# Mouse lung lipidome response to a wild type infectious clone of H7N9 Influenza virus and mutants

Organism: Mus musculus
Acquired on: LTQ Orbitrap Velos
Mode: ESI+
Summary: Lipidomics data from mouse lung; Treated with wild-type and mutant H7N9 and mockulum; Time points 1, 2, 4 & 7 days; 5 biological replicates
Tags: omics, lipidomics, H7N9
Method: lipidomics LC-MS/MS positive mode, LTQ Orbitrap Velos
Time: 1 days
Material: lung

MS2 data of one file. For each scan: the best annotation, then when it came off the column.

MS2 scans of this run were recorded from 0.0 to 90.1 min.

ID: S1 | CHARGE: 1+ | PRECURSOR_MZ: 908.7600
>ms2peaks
93.0697 = 6
95.0852 = 32 (C7H11+)
97.1007 = 12 (C7H13+)
109.1007 = 20 (C8H13+)
111.1166 = 8
121.1005 = 14 (C9H13+)
123.1165 = 15 (C9H15+)
135.1162 = 15 (C10H15+)
137.1318 = 6
149.1314 = 7
247.2413 = 8
263.2355 = 9 (C18H31O+)
265.2514 = 28 (C18H33O+)
266.2549 = 6
267.2663 = 8
303.2297 = 8
305.2438 = 5
597.4896 = 6
601.5157 = 83 (C39H69O4+)
602.5184 = 46
603.5320 = 162 (C39H71O4+)
604.5352 = 96
605.5472 = 74 (C39H73O4+)
606.5499 = 40
623.4980 = 113 (C41H67O4+)
624.5011 = 65
625.5129 = 217
626.5174 = 117
627.5282 = 70
628.5327 = 38
629.5486 = 7
630.5498 = 6
651.5298 = 14 (C43H71O4+)
652.5347 = 7
908.7723 = 999 (C58H102NO6+ precursor)
Interpretation: Lipid: TG 55:7 (C58H98O6, [M+NH4]+). Retention 70.9 min.

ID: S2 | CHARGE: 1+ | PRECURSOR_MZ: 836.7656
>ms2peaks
95.0853 = 232 (C7H11+)
97.1009 = 111 (C7H13+)
109.1008 = 184 (C8H13+)
111.1164 = 77 (C8H15+)
121.1008 = 71 (C9H13+)
123.1164 = 114 (C9H15+)
125.1320 = 29
135.1163 = 72 (C10H15+)
137.1320 = 70 (C10H17+)
149.1318 = 38
151.1475 = 41 (C11H19+)
165.1631 = 23
225.2202 = 42 (C15H29O+)
237.2201 = 30
239.2358 = 113 (C16H31O+)
247.2409 = 34
251.2358 = 22
265.2514 = 126 (C18H33O+)
313.2726 = 39
523.4708 = 21
535.4702 = 21
537.4852 = 670 (C34H65O4+)
538.4896 = 33
549.4850 = 264 (C35H65O4+)
551.5009 = 148 (C35H67O4+)
563.5012 = 999 (C36H67O4+)
564.5045 = 56
565.5161 = 157 (C36H69O4+)
577.5160 = 586 (C37H69O4+)
578.5197 = 36
591.5323 = 124 (C38H71O4+)
Interpretation: [M+NH4]+ of TG 49:1, C52H98O6 (rule-based lipid annotation). Only the total of carbons and double bonds is known. Retention 70.1 min.

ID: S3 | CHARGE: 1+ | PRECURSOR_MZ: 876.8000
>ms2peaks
95.0853 = 59 (C7H11+)
97.1009 = 31
109.1008 = 40 (C8H13+)
121.1007 = 24
123.1166 = 21
135.1164 = 31
239.2363 = 37
247.2410 = 22
265.2513 = 98 (C18H33O+)
313.2721 = 21
575.5011 = 141 (C37H67O4+)
577.5160 = 999 (C37H69O4+)
579.5303 = 99 (C37H71O4+)
603.5314 = 624 (C39H71O4+)
605.5461 = 39
876.7948 = 21 (C55H106NO6+ precursor)
Interpretation: triacylglycerol; TG 52:2; C55H102O6; [M+NH4]+. Retention 71.6 min.

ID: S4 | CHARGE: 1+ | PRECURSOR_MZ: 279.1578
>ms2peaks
95.0855 = 218 (C7H11+)
97.0646 = 78 (C6H9O+)
107.0854 = 101 (C8H11+)
109.1010 = 329 (C8H13+)
111.0800 = 102 (C7H11O+)
111.1161 = 115 (C8H15+)
116.9673 = 160
119.0851 = 81 (C9H11+)
121.1006 = 241 (C9H13+)
123.0798 = 213 (C8H11O+)
123.1161 = 277 (C9H15+)
134.9774 = 92
135.0799 = 105 (C9H11O+)
135.1161 = 156 (C10H15+)
137.0955 = 348 (C9H13O+)
137.1319 = 84 (C10H17+)
139.1106 = 76 (C9H15O+)
147.1156 = 80 (C11H15+)
149.0224 = 999 (C8H5O3+)
149.0947 = 84 (C10H13O+)
149.1316 = 183 (C11H17+)
151.1113 = 114 (C10H15O+)
163.1105 = 160 (C11H15O+)
173.1330 = 77
177.1251 = 107
191.1426 = 82 (C13H19O+ loss of C3H4O3)
193.1568 = 77
219.2104 = 75
221.1132 = 113
221.1513 = 99
221.1897 = 92
237.0807 = 89
243.2084 = 124
261.1367 = 105
261.1714 = 137
261.2183 = 332
Interpretation: Ion C16H23O4+, likely [M+H]+ of C16H22O4; structure open. Class: Benzene and substituted derivatives. Confidence 0.98. Retention 76.9 min.
Candidates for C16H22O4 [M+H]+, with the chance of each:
- Dibutyl phthalate, CCCCOC(=O)c1ccccc1C(=O)OCCCC, p=20%
- Diisobutyl phthalate, CC(C)COC(=O)c1ccccc1C(=O)OCC(C)C, p=8%
- MEHP, CCCCC(CC)COC(=O)c1ccccc1C(=O)O, p=6%
- Octyl hydrogen phthalate, CCCCCCCCOC(=O)c1ccccc1C(=O)O, p=5%
- other, p=61%

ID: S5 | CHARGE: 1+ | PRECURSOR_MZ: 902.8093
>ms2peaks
93.0695 = 20
95.0853 = 108 (C7H11+)
97.1009 = 52 (C7H13+)
109.1008 = 70 (C8H13+)
111.1164 = 33
121.1007 = 76 (C9H13+)
123.1163 = 29
135.1163 = 68 (C10H15+)
149.1318 = 39
247.2408 = 54 (C18H31+)
265.2514 = 178 (C18H33O+)
339.2882 = 43 (C21H39O3+)
603.5317 = 999 (C39H71O4+)
Interpretation: triacylglycerol; TG 54:3; C57H104O6; [M+NH4]+. Only the total of carbons and double bonds is known. Retention 70.5 min.

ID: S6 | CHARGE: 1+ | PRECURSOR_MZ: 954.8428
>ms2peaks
91.0538 = 218 (C7H7+)
93.0696 = 218 (C7H9+)
95.0851 = 457 (C7H11+)
97.1009 = 199 (C7H13+)
105.0695 = 169 (C8H9+)
107.0851 = 122 (C8H11+)
109.1008 = 314 (C8H13+)
111.1159 = 110 (C8H15+)
119.0851 = 210 (C9H11+)
121.1006 = 274 (C9H13+)
123.1163 = 150 (C9H15+)
131.0845 = 142 (C10H11+)
133.1003 = 166 (C10H13+)
135.1160 = 282 (C10H15+)
137.1315 = 116 (C10H17+)
145.1004 = 120 (C11H13+)
147.1156 = 93 (C11H15+)
149.1312 = 128 (C11H17+)
159.1154 = 80 (C12H15+)
161.1313 = 86 (C12H17+)
163.1466 = 72 (C12H19+)
185.1305 = 85
189.1631 = 107 (C14H21+)
201.1621 = 87 (C15H21+)
203.1785 = 273 (C15H23+)
217.1939 = 138 (C16H25+)
265.2507 = 186 (C18H33O+)
267.2665 = 77 (C18H35O+)
297.2551 = 181 (C22H33+)
315.2670 = 436 (C22H35O+)
339.2897 = 132 (C21H39O3+)
341.3040 = 182 (C21H41O3+)
605.5471 = 999 (C39H73O4+)
653.5475 = 681 (C43H73O4+)
655.5625 = 680 (C43H75O4+)
681.5790 = 109 (C45H77O4+)
Interpretation: Lipid: TG 58:5 (C61H108O6, [M+NH4]+). Retention 71.2 min.

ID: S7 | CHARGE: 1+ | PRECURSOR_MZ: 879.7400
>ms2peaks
95.0853 = 23 (C7H11+)
97.1008 = 7 (C7H13+)
109.1008 = 15 (C8H13+)
121.1005 = 9 (C9H13+)
123.1165 = 11 (C9H15+)
135.1165 = 9 (C10H15+)
239.2362 = 7 (C16H31O+)
263.2360 = 8 (C18H31O+)
265.2512 = 11 (C18H33O+)
303.2294 = 6
575.5005 = 92
577.5157 = 84
579.5134 = 6 (C40H67O2+)
597.4822 = 120 (C37H66NaO4+)
599.4982 = 85
601.5161 = 90
603.5278 = 12 (C37H72NaO4+)
623.4979 = 126 (C39H68NaO4+)
625.5149 = 9
879.7367 = 999 (C55H100NaO6+ precursor)
Interpretation: Ion C55H100NaO6+, likely [M+Na]+ of C55H100O6; structure open. Confidence 0.98. Retention 70.1 min.

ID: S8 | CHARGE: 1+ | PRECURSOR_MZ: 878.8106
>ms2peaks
95.0852 = 220 (C7H11+)
97.1008 = 123 (C7H13+)
109.1007 = 160 (C8H13+)
111.1164 = 64 (C8H15+)
121.1007 = 67 (C9H13+)
123.1163 = 94 (C9H15+)
125.1321 = 22
135.1160 = 72 (C10H15+)
137.1317 = 60 (C10H17+)
149.1317 = 40 (C11H17+)
151.1472 = 26
165.1627 = 24
239.2359 = 111 (C16H31O+)
247.2407 = 45 (C18H31+)
265.2514 = 170 (C18H33O+)
267.2672 = 69 (C18H35O+)
313.2719 = 34
341.3031 = 34
551.5010 = 23
577.5157 = 999 (C37H69O4+)
579.5312 = 899 (C37H71O4+)
605.5469 = 978 (C39H73O4+)
Interpretation: Lipid: TG 52:1 (C55H104O6, [M+NH4]+). Retention 71.5 min.

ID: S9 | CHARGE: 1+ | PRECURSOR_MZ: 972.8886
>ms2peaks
575.6062 = 115
589.6403 = 75
591.6311 = 29
601.5602 = 471
603.6097 = 390
605.6272 = 22
617.6401 = 53
619.7263 = 22
629.6796 = 72
631.6688 = 41
645.6289 = 76
647.6200 = 28
657.7275 = 60 (C47H93+)
659.6574 = 52
671.6416 = 204
673.6807 = 999 (C46H89O2+)
674.6082 = 27
675.6854 = 529
685.7611 = 69
687.8187 = 53
699.6810 = 161 (C44H91O5+)
701.7616 = 59
937.9408 = 85
955.1243 = 54
955.9493 = 902
Interpretation: The ion is C62H118NO6+. Class: Glycerolipids. Confidence 0.91. Retention 72.5 min.

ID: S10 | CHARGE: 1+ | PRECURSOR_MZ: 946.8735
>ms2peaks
564.6464 = 25
575.6179 = 68
576.6030 = 112 (C39H78NO+)
577.5953 = 107
578.6594 = 160 (C40H84N+)
592.6945 = 34
603.6526 = 177
604.6393 = 339 (C41H82NO+)
605.6953 = 67 (C43H89+)
606.6359 = 88
617.6500 = 28
618.7162 = 47
619.6646 = 121
620.6654 = 208 (C42H86NO+)
631.6383 = 81 (C43H83O2+)
632.6475 = 180
633.6985 = 41
634.6909 = 70
645.6775 = 94
646.7511 = 217
647.7015 = 402 (C45H91O+)
648.6743 = 999
649.7463 = 109
650.7244 = 171
659.7404 = 26
660.7700 = 39
662.7055 = 38
673.7897 = 131
674.7181 = 317 (C46H92NO+)
675.8336 = 33
676.7789 = 87
912.9757 = 21
930.0071 = 46
930.9590 = 391
Interpretation: The ion is C60H116NO6+. Class: Glycerolipids. Confidence 0.93. Retention 72.5 min.

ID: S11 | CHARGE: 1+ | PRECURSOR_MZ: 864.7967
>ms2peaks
95.0852 = 272 (C7H11+)
97.1009 = 140 (C7H13+)
109.1008 = 207 (C8H13+)
111.1163 = 76 (C8H15+)
121.1007 = 64 (C9H13+)
123.1163 = 120 (C9H15+)
125.1316 = 27
135.1162 = 65 (C10H15+)
137.1319 = 63 (C10H17+)
149.1315 = 36
151.1473 = 45 (C11H19+)
165.1632 = 27
239.2356 = 95 (C16H31O+)
247.2405 = 53 (C18H31+)
253.2512 = 21
265.2512 = 162 (C18H33O+)
313.2720 = 35
327.2891 = 29
339.2887 = 23
549.4841 = 40
551.5002 = 49 (C35H67O4+)
563.5002 = 91 (C36H67O4+)
565.5160 = 902 (C36H69O4+)
577.5157 = 934 (C37H69O4+)
591.5319 = 999 (C38H71O4+)
593.5450 = 36
605.5469 = 65 (C39H73O4+)
619.5609 = 21
Interpretation: Level 3: TG 51:1 | C54H102O6 | [M+NH4]+. Retention 70.9 min.

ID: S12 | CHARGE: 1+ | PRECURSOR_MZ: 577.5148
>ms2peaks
93.0697 = 115 (C7H9+)
95.0853 = 899 (C7H11+)
96.0886 = 22
97.0647 = 20
97.1010 = 413 (C7H13+)
99.0802 = 35
107.0852 = 108 (C8H11+)
109.1009 = 617 (C8H13+)
111.0801 = 39 (C7H11O+)
111.1165 = 173 (C8H15+)
121.1008 = 357 (C9H13+)
123.1164 = 302 (C9H15+)
125.0956 = 22
125.1321 = 40 (C9H17+)
135.1163 = 349 (C10H15+)
137.1320 = 141 (C10H17+)
139.1114 = 32
149.1319 = 175 (C11H17+)
151.1476 = 83 (C11H19+)
153.1267 = 43 (C10H17O+)
163.1474 = 60 (C12H19+)
165.1631 = 76 (C12H21+)
177.1631 = 28
179.1787 = 21
191.1786 = 20
205.1944 = 18
221.2251 = 39 (C16H29+)
239.2360 = 178 (C16H31O+)
247.2410 = 147 (C18H31+)
265.2516 = 265 (C18H33O+)
577.5165 = 999 (C37H69O4+ precursor)
Interpretation: The ion is C37H69O4+. Class: Glycerolipids. Confidence 1.00. Retention 70.7 min.
